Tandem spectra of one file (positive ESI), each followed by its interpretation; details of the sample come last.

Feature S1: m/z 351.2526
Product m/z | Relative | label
351.2520 | 940 | C21H35O4+ precursor
289.2153 | 446 | C19H29O2+ (C2H6O2 lost)
191.1428 | 71 | C13H19O+
165.1272 | 616 | C11H17O+
163.1113 | 140 | C11H15O+
145.1012 | 93 | C11H13+
135.0798 | 99 | C9H11O+
133.1012 | 96 | C10H13+
131.0852 | 93 | C10H11+
123.0801 | 96 | C8H11O+
121.1009 | 87 | C9H13+
121.0645 | 161 | C8H9O+
119.0853 | 161 | C9H11+
109.0647 | 999 | C7H9O+
107.0855 | 151 | C8H11+
105.0697 | 153 | C8H9+
97.0645 | 124 | C6H9O+
95.0853 | 307 | C7H11+
95.0489 | 282 | C6H7O+
93.0697 | 273 | C7H9+
91.0540 | 173 | C7H7+
81.0697 | 415 | C6H9+
79.0540 | 210 | C6H7+
69.0699 | 216 | C5H9+
67.0543 | 302 | C5H7+
57.0700 | 71 | C4H9+
55.0545 | 194 | C4H7+
55.0182 | 129 | C3H3O+
Interpretation: Composition C21H35O4+; not identified further. Confidence 0.99. Energy setting: 27.5.

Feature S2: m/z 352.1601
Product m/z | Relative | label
249.0606 | 73 | C9H13O8+
231.0495 | 113 | 
181.0491 | 41 | C9H9O4+
159.0287 | 94 | C6H7O5+
145.0494 | 226 | C6H9O4+
127.0388 | 525 | C6H7O3+
117.0181 | 25 | 
109.0284 | 200 | C6H5O2+
105.0181 | 420 | C3H5O4+
99.0441 | 121 | C5H7O2+
97.0282 | 490 | C5H5O2+
91.0541 | 59 | C7H7+
87.0076 | 481 | C3H3O3+
85.0283 | 788 | C4H5O2+
81.0334 | 208 | C5H5O+
73.0283 | 90 | C3H5O2+
71.0492 | 53 | C4H7O+
69.0699 | 999 | C5H9+
69.0335 | 345 | C4H5O+
68.9971 | 24 | 
61.0286 | 71 | C2H5O2+
57.0337 | 74 | C3H5O+
55.0181 | 74 | C3H3O+
53.0388 | 52 | C4H5+
Interpretation: Likely formula C14H22O9 ([M+NH4]+, ion C14H26NO9+). Confidence 0.98. Energy setting: 27.5.
Candidates for C14H22O9 [M+NH4]+, with the chance of each: CC(C)=CCOC1OC(COC(=O)CC(=O)O)C(O)C(O)C1O (in silico), p=10%; C=CC(C)(C)OC1OC(COC(=O)CC(=O)O)C(O)C(O)C1O (in silico), p=4%; none of these, p=86%

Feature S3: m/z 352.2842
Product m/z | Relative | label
352.2819 | 276 | C21H38NO3+ precursor
291.2315 | 127 | C19H31O2+ (C2H7NO lost)
165.1275 | 281 | C11H17O+
133.1006 | 56 | C10H13+
109.0648 | 118 | C7H9O+
102.0084 | 48 | 
97.0640 | 57 | C6H9O+
95.0854 | 59 | C7H11+
92.1089 | 73 | 
81.0698 | 132 | C6H9+
69.0701 | 88 | C5H9+
67.0542 | 89 | C5H7+
62.0602 | 999 | C2H8NO+
57.0700 | 52 | C4H9+
55.0545 | 70 | C4H7+
Interpretation: Level 3: related to NAE 18:3, with +CH2O (+30.0106 Da). 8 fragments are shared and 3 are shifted. So [M+H]+ of C21H37NO3. Treat the relationship as a lead only. Energy setting: 27.5.

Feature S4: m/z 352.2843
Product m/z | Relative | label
263.2353 | 51 | 
245.2245 | 39 | 
133.1011 | 29 | C10H13+
123.1166 | 30 | C9H15+
121.1012 | 64 | C9H13+
119.0853 | 21 | C9H11+
109.1012 | 102 | C8H13+
107.0858 | 52 | C8H11+
105.0696 | 70 | C8H9+
97.1010 | 20 | C7H13+
95.0853 | 314 | C7H11+
93.0698 | 111 | C7H9+
91.0542 | 78 | C7H7+
90.0548 | 999 | C3H8NO2+
83.0854 | 50 | C6H11+
81.0698 | 328 | C6H9+
79.0541 | 118 | C6H7+
71.0854 | 27 | C5H11+
69.0701 | 88 | C5H9+
67.0543 | 429 | C5H7+
57.0701 | 72 | C4H9+
55.0545 | 84 | C4H7+
Interpretation: [M+H]+ of FA 18:2 amide of alanine, C21H37NO3; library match, given at the level the spectrum supports. Double-bond position and branching are not determined. Compound class: N-acyl amide. Energy setting: 27.5.

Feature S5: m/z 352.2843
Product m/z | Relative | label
334.2735 | 984 | C21H36NO2+ (H2O lost)
289.2156 | 109 | C19H29O2+ (C2H9NO lost)
236.2001 | 181 | C15H26NO+
220.1692 | 77 | C14H22NO+
191.1425 | 73 | C13H19O+
173.1323 | 82 | C13H17+
165.1272 | 999 | C11H17O+
133.1014 | 107 | C10H13+
131.0852 | 78 | C10H11+
121.1007 | 81 | C9H13+
121.0645 | 71 | C8H9O+
119.0854 | 114 | C9H11+
114.0912 | 110 | C6H12NO+
109.0647 | 336 | C7H9O+
107.0854 | 144 | C8H11+
105.0700 | 104 | C8H9+
95.0853 | 251 | C7H11+
95.0489 | 221 | C6H7O+
93.0697 | 207 | C7H9+
91.0540 | 82 | C7H7+
81.0698 | 256 | C6H9+
79.0540 | 116 | C6H7+
72.0443 | 914 | C3H6NO+
71.0856 | 166 | C5H11+
69.0698 | 132 | C5H9+
67.0542 | 163 | C5H7+
57.0701 | 116 | C4H9+
55.0544 | 75 | C4H7+
Interpretation: Likely formula C21H37NO3 ([M+H]+, ion C21H38NO3+). Confidence 0.84. Energy setting: 27.5.

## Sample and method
Organism listed for the study: Glycine max
MS platform: Q Exactive
Dataset: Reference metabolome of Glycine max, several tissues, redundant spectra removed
